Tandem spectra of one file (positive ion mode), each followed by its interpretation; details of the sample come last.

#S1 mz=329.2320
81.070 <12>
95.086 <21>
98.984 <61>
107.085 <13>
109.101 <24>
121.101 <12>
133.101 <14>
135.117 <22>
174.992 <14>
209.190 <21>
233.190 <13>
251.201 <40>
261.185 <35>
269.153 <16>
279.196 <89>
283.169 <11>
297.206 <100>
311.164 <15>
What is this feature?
The ion is C18H33O5+. Estimated probability 0.91. RT 19.8 min.
Peaks: 297.206 C17H29O4+ loss of CH4O | 279.196 C17H27O3+ loss of CH6O2 | 261.185 C17H25O2+ loss of CH8O3 | 251.201 C16H27O2+ loss of C2H6O3 | 233.190 C16H25O+ loss of C2H8O4 | 209.190 C14H25O+ loss of C4H8O4 | 135.117 C10H15+ loss of C8H18O5 | 133.101 C10H13+ loss of C8H20O5 | 121.101 C9H13+ | 109.101 C8H13+ | 107.085 C8H11+ | 95.086 C7H11+ | 81.070 C6H9+

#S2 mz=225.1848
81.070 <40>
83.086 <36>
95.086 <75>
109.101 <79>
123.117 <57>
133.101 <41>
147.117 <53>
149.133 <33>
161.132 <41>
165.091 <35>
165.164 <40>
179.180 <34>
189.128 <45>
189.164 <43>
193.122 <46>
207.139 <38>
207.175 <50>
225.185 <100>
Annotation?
The ion is C14H25O2+. Estimated probability 1.00. RT 19.8 min.
Peaks: 225.185 precursor | 207.175 C14H23O+ loss of H2O | 189.164 C14H21+ loss of 2 H2O | 179.180 C13H23+ loss of CH2O2 | 165.164 C12H21+ loss of C2H4O2 | 161.132 C12H17+ loss of C2H8O2 | 149.133 C11H17+ loss of C3H8O2 | 147.117 C11H15+ loss of C3H10O2 | 123.117 C9H15+ loss of C5H10O2 | 109.101 C8H13+ loss of C6H12O2 | 95.086 C7H11+ loss of C7H14O2 | 83.086 C6H11+ loss of C8H14O2 | 81.070 C6H9+ loss of C8H16O2

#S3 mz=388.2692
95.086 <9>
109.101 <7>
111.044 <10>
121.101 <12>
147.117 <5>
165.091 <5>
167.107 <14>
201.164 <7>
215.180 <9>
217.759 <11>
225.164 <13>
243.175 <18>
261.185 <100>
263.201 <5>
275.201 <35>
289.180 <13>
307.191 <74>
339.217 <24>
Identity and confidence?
C20H38NO6+; most likely C20H34O6 as [M+NH4]+. No structure assigned. Estimated probability 0.96. RT 19.8 min.
Peaks: 339.217 C19H31O5+ loss of CH7NO | 307.191 C18H27O4+ loss of C2H11NO2 | 289.180 C18H25O3+ loss of C2H13NO3 | 275.201 C18H27O2+ loss of C2H11NO4 | 263.201 C17H27O2+ loss of C3H11NO4 | 261.185 C17H25O2+ loss of C3H13NO4 | 243.175 C17H23O+ loss of C3H15NO5 | 225.164 C17H21+ loss of C3H17NO6 | 201.164 C15H21+ loss of C5H17NO6 | 167.107 C10H15O2+ | 165.091 C10H13O2+ | 147.117 C11H15+ | 121.101 C9H13+ | 111.044 C6H7O2+ | 109.101 C8H13+ | 95.086 C7H11+

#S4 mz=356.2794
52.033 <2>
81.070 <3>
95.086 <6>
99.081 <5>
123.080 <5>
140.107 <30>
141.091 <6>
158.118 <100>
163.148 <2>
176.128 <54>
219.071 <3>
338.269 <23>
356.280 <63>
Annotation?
The ion is C20H38NO4+. Estimated probability 1.00. RT 19.9 min.
Peaks: 356.280 precursor | 338.269 C20H36NO3+ loss of H2O | 176.128 C8H18NO3+ loss of C12H20O | 158.118 C8H16NO2+ loss of C12H22O2 | 141.091 C8H13O2+ | 140.107 C8H14NO+ | 123.080 C8H11O+ | 99.081 C6H11O+ | 95.086 C7H11+

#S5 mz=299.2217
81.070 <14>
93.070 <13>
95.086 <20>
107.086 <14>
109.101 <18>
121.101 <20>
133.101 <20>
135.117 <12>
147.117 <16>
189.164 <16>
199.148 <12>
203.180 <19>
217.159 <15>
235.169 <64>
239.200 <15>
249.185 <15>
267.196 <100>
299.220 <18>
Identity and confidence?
C17H31O4+; most likely C17H30O4 as [M+H]+. No structure assigned. Estimated probability 0.88. RT 19.9 min.
Peaks: 299.220 precursor | 267.196 C16H27O3+ loss of CH4O | 249.185 C16H25O2+ loss of CH6O2 | 239.200 C15H27O2+ loss of C2H4O2 | 235.169 C15H23O2+ loss of C2H8O2 | 217.159 C15H21O+ loss of C2H10O3 | 203.180 C15H23+ loss of C2H8O4 | 199.148 C15H19+ loss of C2H12O4 | 189.164 C14H21+ loss of C3H10O4 | 147.117 C11H15+ loss of C6H16O4 | 135.117 C10H15+ loss of C7H16O4 | 133.101 C10H13+ loss of C7H18O4 | 121.101 C9H13+ loss of C8H18O4 | 109.101 C8H13+ loss of C9H18O4 | 107.086 C8H11+ loss of C9H20O4 | 95.086 C7H11+ | 93.070 C7H9+ | 81.070 C6H9+

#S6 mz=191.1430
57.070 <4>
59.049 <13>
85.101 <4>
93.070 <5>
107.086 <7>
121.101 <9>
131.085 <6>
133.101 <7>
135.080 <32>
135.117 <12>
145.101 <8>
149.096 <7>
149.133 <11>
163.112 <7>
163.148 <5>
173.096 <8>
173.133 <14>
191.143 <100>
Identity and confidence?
The ion is C13H19O+. Estimated probability 1.00. RT 19.9 min.
Peaks: 191.143 precursor | 173.133 C13H17+ loss of H2O | 163.148 C12H19+ loss of CO | 163.112 C11H15O+ loss of C2H4 | 149.133 C11H17+ loss of C2H2O | 149.096 C10H13O+ loss of C3H6 | 145.101 C11H13+ loss of C2H6O | 135.117 C10H15+ loss of C3H4O | 135.080 C9H11O+ loss of C4H8 | 133.101 C10H13+ loss of C3H6O | 131.085 C10H11+ loss of C3H8O | 121.101 C9H13+ loss of C4H6O | 107.086 C8H11+ loss of C5H8O | 93.070 C7H9+ loss of C6H10O | 85.101 C6H13+ loss of C7H6O | 59.049 C3H7O+ loss of C10H12 | 57.070 C4H9+ loss of C9H10O

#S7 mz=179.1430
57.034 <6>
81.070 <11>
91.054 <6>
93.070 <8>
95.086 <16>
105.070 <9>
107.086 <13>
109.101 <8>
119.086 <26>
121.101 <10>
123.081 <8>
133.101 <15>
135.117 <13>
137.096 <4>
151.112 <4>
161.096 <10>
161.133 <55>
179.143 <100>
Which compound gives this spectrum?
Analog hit: 10-Hydroxydecanoic acid | O=C(O)CCCCCCCCCO | [M+H-2H2O]+ | delta +26.0157 | +C2H2. That gives C12H19O+. Most simply C2H2 more (two carbons and a double bond), position undetermined. Treat the relationship as a lead only. RT 19.9 min.
Peaks: 179.143 precursor | 161.133 C12H17+ loss of H2O | 151.112 C10H15O+ loss of C2H4 | 137.096 C9H13O+ loss of C3H6 | 135.117 C10H15+ loss of C2H4O | 133.101 C10H13+ loss of C2H6O | 123.081 C8H11O+ loss of C4H8 | 121.101 C9H13+ loss of C3H6O | 119.086 C9H11+ loss of C3H8O | 109.101 C8H13+ loss of C4H6O | 107.086 C8H11+ loss of C4H8O | 105.070 C8H9+ loss of C4H10O | 95.086 C7H11+ loss of C5H8O | 93.070 C7H9+ loss of C5H10O | 91.054 C7H7+ loss of C5H12O | 81.070 C6H9+ loss of C6H10O | 57.034 C3H5O+ loss of C9H14

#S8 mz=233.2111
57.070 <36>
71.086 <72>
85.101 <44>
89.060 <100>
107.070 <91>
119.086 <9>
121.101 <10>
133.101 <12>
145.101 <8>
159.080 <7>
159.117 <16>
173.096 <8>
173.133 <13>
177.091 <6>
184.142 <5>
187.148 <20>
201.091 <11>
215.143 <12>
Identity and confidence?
C13H29O3+; most likely C13H28O3 as [M+H]+. No structure assigned. Likely class: Organooxygen compounds. Estimated probability 0.98. RT 20.0 min.
Candidates for C13H28O3 [M+H]+, with the chance of each: 2-(2-nonoxyethoxy)ethanol, CCCCCCCCCOCCOCCO: 0.33 | 2-[2-(7-methyloctoxy)ethoxy]ethanol, CC(C)CCCCCCOCCOCCO: 0.03 | none of these: 0.64
Peaks: 121.101 C9H13+ loss of C4H16O3 | 107.070 C4H11O3+ loss of C9H18 | 85.101 C6H13+ loss of C7H16O3 | 71.086 C5H11+ loss of C8H18O3 | 57.070 C4H9+ loss of C9H20O3

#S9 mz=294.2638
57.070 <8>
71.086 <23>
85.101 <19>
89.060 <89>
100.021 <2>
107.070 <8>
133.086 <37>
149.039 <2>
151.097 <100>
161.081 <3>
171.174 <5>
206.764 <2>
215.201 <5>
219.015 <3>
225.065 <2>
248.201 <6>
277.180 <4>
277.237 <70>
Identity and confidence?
C15H36NO4+; most likely C15H32O4 as [M+NH4]+. No structure assigned. Likely class: Organooxygen compounds. Estimated probability 0.97. RT 20.0 min.
Candidates for C15H32O4 [M+NH4]+, with the chance of each: 2-[2-(2-nonoxyethoxy)ethoxy]ethanol, CCCCCCCCCOCCOCCOCCO: 0.43 | 2-[2-[2-(6-methyloctoxy)ethoxy]ethoxy]ethanol, CCC(C)CCCCCOCCOCCOCCO: 0.03 | none of these: 0.54
Peaks: 277.237 C15H33O4+ loss of NH3 | 215.201 C13H27O2+ loss of C2H9NO2 | 151.097 C6H15O4+ loss of C9H21N | 107.070 C4H11O3+ loss of C11H25NO | 85.101 C6H13+ | 71.086 C5H11+ | 57.070 C4H9+

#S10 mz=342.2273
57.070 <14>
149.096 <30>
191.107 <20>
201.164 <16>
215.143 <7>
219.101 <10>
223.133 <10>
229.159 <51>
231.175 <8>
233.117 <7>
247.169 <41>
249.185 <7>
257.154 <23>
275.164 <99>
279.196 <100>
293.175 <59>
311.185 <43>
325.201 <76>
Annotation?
C18H32NO5+; most likely C18H28O5 as [M+NH4]+. No structure assigned. Estimated probability 0.99. RT 20.0 min.
Peaks: 325.201 C18H29O5+ loss of NH3 | 311.185 C17H27O5+ loss of CH5N | 293.175 C17H25O4+ loss of CH7NO | 279.196 C17H27O3+ loss of CH5NO2 | 275.164 C17H23O3+ loss of CH9NO2 | 257.154 C17H21O2+ loss of CH11NO3 | 249.185 C16H25O2+ loss of C2H7NO3 | 247.169 C16H23O2+ loss of C2H9NO3 | 231.175 C16H23O+ loss of C2H9NO4 | 229.159 C16H21O+ loss of C2H11NO4 | 223.133 C13H19O3+ loss of C5H13NO2 | 215.143 C15H19O+ loss of C3H13NO4 | 201.164 C15H21+ loss of C3H11NO5 | 149.096 C10H13O+ loss of C8H19NO4 | 57.070 C4H9+

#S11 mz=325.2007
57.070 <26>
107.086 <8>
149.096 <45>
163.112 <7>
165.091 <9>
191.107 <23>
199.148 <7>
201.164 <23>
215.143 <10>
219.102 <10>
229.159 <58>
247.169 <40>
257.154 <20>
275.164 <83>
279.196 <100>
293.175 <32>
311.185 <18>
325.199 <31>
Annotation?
The ion is C18H29O5+. Estimated probability 1.00. RT 20.0 min.
Peaks: 325.199 precursor | 311.185 C17H27O5+ loss of CH2 | 293.175 C17H25O4+ loss of CH4O | 279.196 C17H27O3+ loss of CH2O2 | 275.164 C17H23O3+ loss of CH6O2 | 257.154 C17H21O2+ loss of CH8O3 | 247.169 C16H23O2+ loss of C2H6O3 | 229.159 C16H21O+ loss of C2H8O4 | 215.143 C15H19O+ loss of C3H10O4 | 201.164 C15H21+ loss of C3H8O5 | 199.148 C15H19+ loss of C3H10O5 | 191.107 C12H15O2+ loss of C6H14O3 | 165.091 C10H13O2+ loss of C8H16O3 | 163.112 C11H15O+ loss of C7H14O4 | 149.096 C10H13O+ loss of C8H16O4 | 107.086 C8H11+ | 57.070 C4H9+

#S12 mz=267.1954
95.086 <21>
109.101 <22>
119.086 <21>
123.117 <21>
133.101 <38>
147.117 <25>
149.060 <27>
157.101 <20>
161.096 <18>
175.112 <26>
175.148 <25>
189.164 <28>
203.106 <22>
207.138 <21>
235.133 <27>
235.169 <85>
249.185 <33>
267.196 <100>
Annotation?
The ion is C16H27O3+. Possibly formed in the source. Estimated probability 1.00. RT 20.1 min.
Peaks: 267.196 precursor | 249.185 C16H25O2+ loss of H2O | 235.169 C15H23O2+ loss of CH4O | 207.138 C13H19O2+ loss of C3H8O | 189.164 C14H21+ loss of C2H6O3 | 175.148 C13H19+ loss of C3H8O3 | 147.117 C11H15+ loss of C5H12O3 | 133.101 C10H13+ loss of C6H14O3 | 123.117 C9H15+ loss of C7H12O3 | 119.086 C9H11+ loss of C7H16O3 | 109.101 C8H13+ loss of C8H14O3 | 95.086 C7H11+ loss of C9H16O3

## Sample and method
Source given for the study: environmental samples
Preparation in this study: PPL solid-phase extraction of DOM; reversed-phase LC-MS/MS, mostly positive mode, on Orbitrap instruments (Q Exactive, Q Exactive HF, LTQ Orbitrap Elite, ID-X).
Method: laboratory 24
Material: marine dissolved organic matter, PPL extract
Extract: PPL solid-phase extraction
Dataset: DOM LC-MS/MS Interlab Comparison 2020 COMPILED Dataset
